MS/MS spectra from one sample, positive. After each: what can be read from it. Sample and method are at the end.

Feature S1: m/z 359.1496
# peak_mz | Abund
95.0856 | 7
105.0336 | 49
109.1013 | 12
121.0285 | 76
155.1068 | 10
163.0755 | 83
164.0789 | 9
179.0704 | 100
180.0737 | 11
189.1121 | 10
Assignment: Ion C20H23O6+, likely [M+H]+ of C20H22O6; structure open. Likely class: Benzene and substituted derivatives. (p = 0.99). Eluted at 224 s.
Peaks:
m/z 95.0856 C7H11+
m/z 105.0336 C7H5O+
m/z 109.1013 C8H13+
m/z 121.0285 C7H5O2+
m/z 155.1068 C9H15O2+
m/z 163.0755 C10H11O2+ (loss of C10H12O4)
m/z 179.0704 C10H11O3+ (loss of C10H12O3)
m/z 189.1121 C9H17O4+ (loss of C11H6O2)

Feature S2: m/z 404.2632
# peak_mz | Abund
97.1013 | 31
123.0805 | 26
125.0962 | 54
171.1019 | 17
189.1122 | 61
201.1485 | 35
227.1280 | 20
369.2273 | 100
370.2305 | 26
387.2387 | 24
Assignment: Ion C20H38NO7+, likely [M+NH4]+ of C20H34O7; structure open. (p = 0.95). Eluted at 225 s.
Peaks:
m/z 97.1013 C7H13+
m/z 123.0805 C8H11O+
m/z 125.0962 C8H13O+
m/z 171.1019 C9H15O3+
m/z 189.1122 C9H17O4+
m/z 201.1485 C11H21O3+
m/z 227.1280 C12H19O4+ (loss of C8H19NO3)
m/z 369.2273 C20H33O6+ (loss of H2O + NH3)
m/z 387.2387 C20H35O7+ (loss of NH3)

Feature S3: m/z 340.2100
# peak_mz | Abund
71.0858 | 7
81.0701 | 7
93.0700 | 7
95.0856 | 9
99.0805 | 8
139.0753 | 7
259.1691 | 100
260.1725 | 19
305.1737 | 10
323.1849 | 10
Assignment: Ion C18H30NO5+, likely [M+NH4]+ of C18H26O5; structure open. (p = 0.96). Eluted at 226 s.
Peaks:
m/z 71.0858 C5H11+
m/z 81.0701 C6H9+
m/z 93.0700 C7H9+
m/z 95.0856 C7H11+
m/z 99.0805 C6H11O+
m/z 139.0753 C8H11O2+
m/z 259.1691 C17H23O2+ (loss of CH7NO3)
m/z 305.1737 C18H25O4+ (loss of H2O + NH3)
m/z 323.1849 C18H27O5+ (loss of NH3)

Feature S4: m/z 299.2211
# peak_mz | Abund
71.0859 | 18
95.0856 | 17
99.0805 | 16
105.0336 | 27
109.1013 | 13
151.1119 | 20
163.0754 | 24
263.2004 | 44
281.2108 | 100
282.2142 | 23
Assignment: Ion C17H31O4+, likely [M+H]+ of C17H30O4; structure open. (p = 0.86). Eluted at 226 s.
Peaks:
m/z 71.0859 C5H11+
m/z 95.0856 C7H11+
m/z 99.0805 C6H11O+
m/z 105.0336 C7H5O+ (loss of C10H26O3)
m/z 109.1013 C8H13+ (loss of C9H18O4)
m/z 151.1119 C10H15O+ (loss of C7H16O3)
m/z 163.0754 C10H11O2+ (loss of C7H20O2)
m/z 263.2004 C17H27O2+ (loss of 2 H2O)
m/z 281.2108 C17H29O3+ (loss of H2O)

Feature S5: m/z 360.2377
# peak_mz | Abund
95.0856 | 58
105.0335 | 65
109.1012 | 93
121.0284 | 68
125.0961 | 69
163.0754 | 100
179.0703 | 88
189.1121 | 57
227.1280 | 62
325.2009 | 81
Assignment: Composition C18H34NO6+; not identified further. (p = 0.95). Eluted at 228 s.
Peaks:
m/z 95.0856 C7H11+
m/z 105.0335 C7H5O+
m/z 109.1012 C8H13+
m/z 121.0284 C7H5O2+
m/z 125.0961 C8H13O+
m/z 163.0754 C10H11O2+ (loss of C8H23NO4)
m/z 179.0703 C10H11O3+ (loss of C8H23NO3)
m/z 189.1121 C9H17O4+ (loss of C9H17NO2)
m/z 227.1280 C12H19O4+ (loss of C6H15NO2)
m/z 325.2009 C18H29O5+ (loss of H2O + NH3)

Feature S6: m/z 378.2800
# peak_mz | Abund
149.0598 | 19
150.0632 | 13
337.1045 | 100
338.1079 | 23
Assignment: No confident match or formula. Eluted at 231 s.

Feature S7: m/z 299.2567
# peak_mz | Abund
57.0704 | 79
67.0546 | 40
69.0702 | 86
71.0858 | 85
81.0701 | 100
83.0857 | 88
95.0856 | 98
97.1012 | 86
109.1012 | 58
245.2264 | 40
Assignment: Composition C18H35O3+; not identified further. Likely class: Fatty Acyls. (p = 1.00). Eluted at 231 s.
Peaks:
m/z 57.0704 C4H9+
m/z 67.0546 C5H7+
m/z 69.0702 C5H9+
m/z 71.0858 C5H11+
m/z 81.0701 C6H9+
m/z 83.0857 C6H11+
m/z 95.0856 C7H11+
m/z 97.1012 C7H13+
m/z 109.1012 C8H13+ (loss of C10H22O3)
m/z 245.2264 C18H29+ (loss of 3 H2O)

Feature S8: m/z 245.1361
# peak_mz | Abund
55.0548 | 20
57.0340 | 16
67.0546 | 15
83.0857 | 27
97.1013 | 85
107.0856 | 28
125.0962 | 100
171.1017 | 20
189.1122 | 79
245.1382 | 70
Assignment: Composition C12H21O5+; not identified further. (p = 1.00). Eluted at 232 s.
Peaks:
m/z 55.0548 C4H7+ (loss of C8H14O5)
m/z 57.0340 C3H5O+ (loss of C9H16O4)
m/z 67.0546 C5H7+ (loss of C7H14O5)
m/z 83.0857 C6H11+ (loss of C6H10O5)
m/z 97.1013 C7H13+ (loss of C5H8O5)
m/z 107.0856 C8H11+ (loss of C4H10O5)
m/z 125.0962 C8H13O+ (loss of C4H8O4)
m/z 171.1017 C9H15O3+ (loss of C3H6O2)
m/z 189.1122 C9H17O4+ (loss of C3H4O)
m/z 245.1382 C12H21O5+ (precursor)

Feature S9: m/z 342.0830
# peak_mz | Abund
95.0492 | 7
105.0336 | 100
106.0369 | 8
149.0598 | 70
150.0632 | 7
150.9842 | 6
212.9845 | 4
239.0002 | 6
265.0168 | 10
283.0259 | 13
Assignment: No annotation. Eluted at 233 s.

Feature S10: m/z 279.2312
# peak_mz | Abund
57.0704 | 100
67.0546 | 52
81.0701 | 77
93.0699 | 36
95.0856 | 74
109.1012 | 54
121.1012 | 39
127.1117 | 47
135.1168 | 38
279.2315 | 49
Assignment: Composition C18H31O2+; not identified further. Likely class: Fatty Acyls. (p = 1.00). Eluted at 234 s.
Peaks:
m/z 57.0704 C4H9+
m/z 67.0546 C5H7+
m/z 81.0701 C6H9+ (loss of C12H22O2)
m/z 93.0699 C7H9+ (loss of C11H22O2)
m/z 95.0856 C7H11+ (loss of C11H20O2)
m/z 109.1012 C8H13+ (loss of C10H18O2)
m/z 127.1117 C8H15O+ (loss of C10H16O)
m/z 135.1168 C10H15+ (loss of C8H16O2)
m/z 279.2315 C18H31O2+ (precursor)

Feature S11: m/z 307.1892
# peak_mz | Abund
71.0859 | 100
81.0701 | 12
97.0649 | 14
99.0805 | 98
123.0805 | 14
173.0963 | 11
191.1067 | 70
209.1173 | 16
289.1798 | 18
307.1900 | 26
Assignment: Composition C18H27O4+; not identified further. (p = 1.00). Eluted at 235 s.
Peaks:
m/z 71.0859 C5H11+
m/z 81.0701 C6H9+
m/z 97.0649 C6H9O+
m/z 99.0805 C6H11O+
m/z 123.0805 C8H11O+ (loss of C10H16O3)
m/z 173.0963 C12H13O+ (loss of C6H14O3)
m/z 191.1067 C12H15O2+ (loss of C6H12O2)
m/z 209.1173 C12H17O3+ (loss of C6H10O)
m/z 289.1798 C18H25O3+ (loss of H2O)
m/z 307.1900 C18H27O4+ (precursor)

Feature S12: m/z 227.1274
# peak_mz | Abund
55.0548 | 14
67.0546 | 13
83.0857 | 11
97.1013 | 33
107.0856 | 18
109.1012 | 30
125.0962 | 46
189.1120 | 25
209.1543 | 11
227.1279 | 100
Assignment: Composition C12H19O4+; not identified further. Possibly formed in the source. (p = 0.99). Eluted at 235 s.
Peaks:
m/z 55.0548 C4H7+ (loss of C8H12O4)
m/z 67.0546 C5H7+ (loss of C7H12O4)
m/z 83.0857 C6H11+ (loss of C6H8O4)
m/z 97.1013 C7H13+ (loss of C5H6O4)
m/z 107.0856 C8H11+ (loss of C4H8O4)
m/z 109.1012 C8H13+ (loss of C4H6O4)
m/z 125.0962 C8H13O+ (loss of C4H6O3)
m/z 189.1120 C9H17O4+ (loss of C3H2)
m/z 227.1279 C12H19O4+ (precursor)

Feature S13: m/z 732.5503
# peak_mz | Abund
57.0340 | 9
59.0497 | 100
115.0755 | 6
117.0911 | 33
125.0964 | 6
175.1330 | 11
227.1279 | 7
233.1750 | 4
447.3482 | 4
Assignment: C36H74O13, seen as [M+NH4]+; assigned to PPG (12), CC(O)COC(C)COC(C)COC(C)COC(C)COC(C)COC(C)COC(C)COC(C)COC(C)COC(C)COC(C)CO. Likely class: Organooxygen compounds. (p = 0.91). Eluted at 235 s.
Peaks:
m/z 57.0340 C3H5O+
m/z 59.0497 C3H7O+
m/z 115.0755 C6H11O2+
m/z 117.0911 C6H13O2+
m/z 125.0964 C8H13O+
m/z 175.1330 C9H19O3+
m/z 227.1279 C12H19O4+
m/z 233.1750 C12H25O4+
Structure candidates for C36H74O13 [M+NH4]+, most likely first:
PPG (12), CC(O)COC(C)COC(C)COC(C)COC(C)COC(C)COC(C)COC(C)COC(C)COC(C)COC(C)COC(C)CO 0.91
none of these 0.09

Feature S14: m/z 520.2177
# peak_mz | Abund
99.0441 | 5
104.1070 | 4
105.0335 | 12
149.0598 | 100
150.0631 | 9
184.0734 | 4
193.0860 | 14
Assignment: Ion C26H34NO10+, likely [M+NH4]+ of C26H30O10; structure open. Likely class: Benzene and substituted derivatives. (p = 0.97). Eluted at 236 s.
Peaks:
m/z 99.0441 C5H7O2+
m/z 105.0335 C7H5O+
m/z 149.0598 C9H9O2+
m/z 193.0860 C11H13O3+
Structure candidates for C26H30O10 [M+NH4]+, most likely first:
O=C(CCC(=O)OCCOCCOC(=O)c1ccccc1)OCCOCCOC(=O)c1ccccc1 (in silico) 0.23
none of these 0.77

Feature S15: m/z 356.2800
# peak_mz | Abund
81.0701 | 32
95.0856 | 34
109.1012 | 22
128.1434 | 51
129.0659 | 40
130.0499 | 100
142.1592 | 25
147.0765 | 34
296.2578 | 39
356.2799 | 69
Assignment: Composition C20H38NO4+; not identified further. (p = 1.00). Eluted at 237 s.
Peaks:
m/z 81.0701 C6H9+
m/z 95.0856 C7H11+
m/z 109.1012 C8H13+
m/z 128.1434 C8H18N+
m/z 130.0499 C5H8NO3+
m/z 142.1592 C9H20N+
m/z 296.2578 C18H34NO2+ (loss of C2H4O2)
m/z 356.2799 C20H38NO4+ (precursor)

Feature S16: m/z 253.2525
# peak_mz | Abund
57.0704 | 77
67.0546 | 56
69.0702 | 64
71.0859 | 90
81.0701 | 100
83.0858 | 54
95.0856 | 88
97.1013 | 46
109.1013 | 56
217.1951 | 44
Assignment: Composition C17H33O+; not identified further. (p = 0.98). Eluted at 238 s.
Peaks:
m/z 57.0704 C4H9+ (loss of C13H24O)
m/z 67.0546 C5H7+ (loss of C12H26O)
m/z 69.0702 C5H9+ (loss of C12H24O)
m/z 71.0859 C5H11+ (loss of C12H22O)
m/z 81.0701 C6H9+ (loss of C11H24O)
m/z 83.0858 C6H11+ (loss of C11H22O)
m/z 95.0856 C7H11+ (loss of C10H22O)
m/z 97.1013 C7H13+ (loss of C10H20O)
m/z 109.1013 C8H13+ (loss of C9H20O)

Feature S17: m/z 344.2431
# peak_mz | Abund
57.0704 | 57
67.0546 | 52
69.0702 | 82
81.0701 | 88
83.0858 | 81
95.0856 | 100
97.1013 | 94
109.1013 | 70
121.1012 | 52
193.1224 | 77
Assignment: Composition C18H34NO5+; not identified further. Another ion of the same compound would help confirm this. (p = 0.98). Eluted at 238 s.
Peaks:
m/z 57.0704 C4H9+
m/z 67.0546 C5H7+
m/z 69.0702 C5H9+
m/z 81.0701 C6H9+
m/z 83.0858 C6H11+
m/z 95.0856 C7H11+
m/z 97.1013 C7H13+
m/z 109.1013 C8H13+

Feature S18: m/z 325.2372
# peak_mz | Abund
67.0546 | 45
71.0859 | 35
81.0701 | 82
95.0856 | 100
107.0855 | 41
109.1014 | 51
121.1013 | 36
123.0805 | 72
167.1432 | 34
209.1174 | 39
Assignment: Best ion formula, uncertain: C19H33O4+. (p = 0.74). Eluted at 239 s.
Peaks:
m/z 67.0546 C5H7+
m/z 71.0859 C5H11+
m/z 81.0701 C6H9+
m/z 95.0856 C7H11+
m/z 107.0855 C8H11+
m/z 109.1014 C8H13+
m/z 123.0805 C8H11O+
m/z 167.1432 C11H19O+ (loss of C8H14O3)
m/z 209.1174 C12H17O3+ (loss of C7H16O)

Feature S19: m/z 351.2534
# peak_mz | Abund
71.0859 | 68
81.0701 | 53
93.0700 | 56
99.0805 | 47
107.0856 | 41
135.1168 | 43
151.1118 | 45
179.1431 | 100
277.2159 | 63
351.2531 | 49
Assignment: Composition C21H35O4+; not identified further. (p = 1.00). Eluted at 240 s.
Peaks:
m/z 71.0859 C5H11+
m/z 81.0701 C6H9+
m/z 93.0700 C7H9+
m/z 99.0805 C6H11O+
m/z 107.0856 C8H11+
m/z 135.1168 C10H15+
m/z 151.1118 C10H15O+
m/z 179.1431 C12H19O+ (loss of C9H16O3)
m/z 277.2159 C18H29O2+ (loss of C3H6O2)
m/z 351.2531 C21H35O4+ (precursor)

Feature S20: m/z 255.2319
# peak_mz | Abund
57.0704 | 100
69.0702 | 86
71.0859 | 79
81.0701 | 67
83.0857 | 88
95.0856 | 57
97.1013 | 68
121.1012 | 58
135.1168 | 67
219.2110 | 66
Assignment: Composition C16H31O2+; not identified further. Likely class: Fatty Acyls. (p = 1.00). Eluted at 241 s.
Peaks:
m/z 57.0704 C4H9+ (loss of C12H22O2)
m/z 69.0702 C5H9+ (loss of C11H22O2)
m/z 71.0859 C5H11+ (loss of C11H20O2)
m/z 81.0701 C6H9+ (loss of C10H22O2)
m/z 83.0857 C6H11+ (loss of C10H20O2)
m/z 95.0856 C7H11+ (loss of C9H20O2)
m/z 97.1013 C7H13+ (loss of C9H18O2)
m/z 135.1168 C10H15+ (loss of C6H16O2)
m/z 219.2110 C16H27+ (loss of 2 H2O)

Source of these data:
Organism or sample type: Homo sapiens
Acquired on: Q Exactive
Material: feces
Time: day 7
Extract: ethanol-water (9:1)
Method: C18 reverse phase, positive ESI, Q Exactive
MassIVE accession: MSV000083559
